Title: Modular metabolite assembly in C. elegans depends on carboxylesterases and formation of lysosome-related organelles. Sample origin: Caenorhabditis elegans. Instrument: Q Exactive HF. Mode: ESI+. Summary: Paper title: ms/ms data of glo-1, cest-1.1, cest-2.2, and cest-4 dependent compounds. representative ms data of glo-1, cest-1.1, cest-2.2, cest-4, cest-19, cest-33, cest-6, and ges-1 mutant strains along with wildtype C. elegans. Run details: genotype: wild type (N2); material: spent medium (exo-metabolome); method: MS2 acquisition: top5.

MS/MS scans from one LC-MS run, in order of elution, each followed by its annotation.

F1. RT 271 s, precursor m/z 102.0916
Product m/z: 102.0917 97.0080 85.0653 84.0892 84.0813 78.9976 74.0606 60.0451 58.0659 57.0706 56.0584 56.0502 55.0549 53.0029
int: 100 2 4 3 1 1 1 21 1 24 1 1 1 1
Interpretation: The ion is C5H12NO+. (p = 1.00)

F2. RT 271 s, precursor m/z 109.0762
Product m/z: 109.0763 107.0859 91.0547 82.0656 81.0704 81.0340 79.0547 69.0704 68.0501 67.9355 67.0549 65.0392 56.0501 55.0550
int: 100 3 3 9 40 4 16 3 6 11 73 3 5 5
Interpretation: The ion is C6H9N2+. Likely class: Diazines. (p = 1.00)

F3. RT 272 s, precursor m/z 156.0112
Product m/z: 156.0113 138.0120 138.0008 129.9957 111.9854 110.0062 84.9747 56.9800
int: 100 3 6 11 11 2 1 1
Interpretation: The ion is C6H6NO2S+. (p = 0.97)

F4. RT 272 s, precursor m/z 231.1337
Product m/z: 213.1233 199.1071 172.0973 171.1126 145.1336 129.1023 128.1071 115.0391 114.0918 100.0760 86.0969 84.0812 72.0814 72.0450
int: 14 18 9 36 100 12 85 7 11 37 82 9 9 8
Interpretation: C10H19N2O4+; most likely C10H18N2O4 as [M+H]+. No structure assigned. Likely class: Carboxylic acids and derivatives. (p = 0.90).
Ranked candidates for C10H18N2O4 [M+H]+: CC(=O)NCCCCCNC(=O)CC(=O)O (in silico) (20%); not listed (80%)

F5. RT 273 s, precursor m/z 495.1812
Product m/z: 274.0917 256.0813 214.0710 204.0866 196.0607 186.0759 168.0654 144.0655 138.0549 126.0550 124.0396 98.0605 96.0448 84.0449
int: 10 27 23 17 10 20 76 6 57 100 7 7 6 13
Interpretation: The ion is C19H31N2O13+. Likely class: Organooxygen compounds. (p = 0.99)

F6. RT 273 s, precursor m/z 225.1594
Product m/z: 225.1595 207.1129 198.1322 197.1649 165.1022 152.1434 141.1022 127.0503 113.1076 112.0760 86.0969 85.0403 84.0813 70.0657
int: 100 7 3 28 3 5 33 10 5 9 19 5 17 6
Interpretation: Best ion formula, uncertain: C12H21N2O2+. (p = 0.80)

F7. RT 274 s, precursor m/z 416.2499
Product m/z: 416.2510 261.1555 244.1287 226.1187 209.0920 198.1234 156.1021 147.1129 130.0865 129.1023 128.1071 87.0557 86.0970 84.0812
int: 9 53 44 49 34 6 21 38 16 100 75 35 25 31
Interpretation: C18H34N5O6+; most likely C18H33N5O6 as [M+H]+. No structure assigned. Likely class: Polypeptides. (p = 1.00)

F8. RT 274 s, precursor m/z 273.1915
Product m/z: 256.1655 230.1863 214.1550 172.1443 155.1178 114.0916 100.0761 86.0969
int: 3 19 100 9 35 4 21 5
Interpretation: Best ion formula, uncertain: C12H25N4O3+. (p = 0.79)

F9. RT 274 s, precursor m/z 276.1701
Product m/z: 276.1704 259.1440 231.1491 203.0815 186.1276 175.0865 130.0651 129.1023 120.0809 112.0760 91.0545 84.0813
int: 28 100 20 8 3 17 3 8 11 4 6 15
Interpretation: The ion is C15H22N3O2+. Likely class: Carboxylic acids and derivatives. (p = 0.99).
Ranked candidates for C15H21N3O2 [M+H]+: 3-(4-aminobutyl)-6-benzylpiperazine-2,5-dione, NCCCCC1NC(=O)C(Cc2ccccc2)NC1=O (35%); not listed (65%)

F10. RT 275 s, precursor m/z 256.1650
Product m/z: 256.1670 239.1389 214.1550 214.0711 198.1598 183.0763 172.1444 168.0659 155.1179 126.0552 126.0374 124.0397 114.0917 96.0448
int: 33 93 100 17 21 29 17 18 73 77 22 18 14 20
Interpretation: The ion is C12H22N3O3+. (p = 0.91)

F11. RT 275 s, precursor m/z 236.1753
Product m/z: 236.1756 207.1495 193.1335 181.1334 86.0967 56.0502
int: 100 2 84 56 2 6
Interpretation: C13H22N3O+; most likely C13H21N3O as [M+H]+. No structure assigned. (p = 0.94)

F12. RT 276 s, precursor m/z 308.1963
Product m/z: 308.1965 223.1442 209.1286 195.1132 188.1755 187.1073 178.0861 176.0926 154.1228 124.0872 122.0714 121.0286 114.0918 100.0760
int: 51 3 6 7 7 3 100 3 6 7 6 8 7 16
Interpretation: C16H26N3O3+; most likely C16H25N3O3 as [M+H]+. No structure assigned. Likely class: Benzene and substituted derivatives. (p = 0.95).
Ranked candidates for C16H25N3O3 [M+H]+: CC(=O)NCCCCNCCCNC(=O)c1ccc(O)cc1 (in silico) (8%); CC(=O)NCCCCNCCCNC(=O)c1ccccc1O (in silico) (8%); not listed (84%)
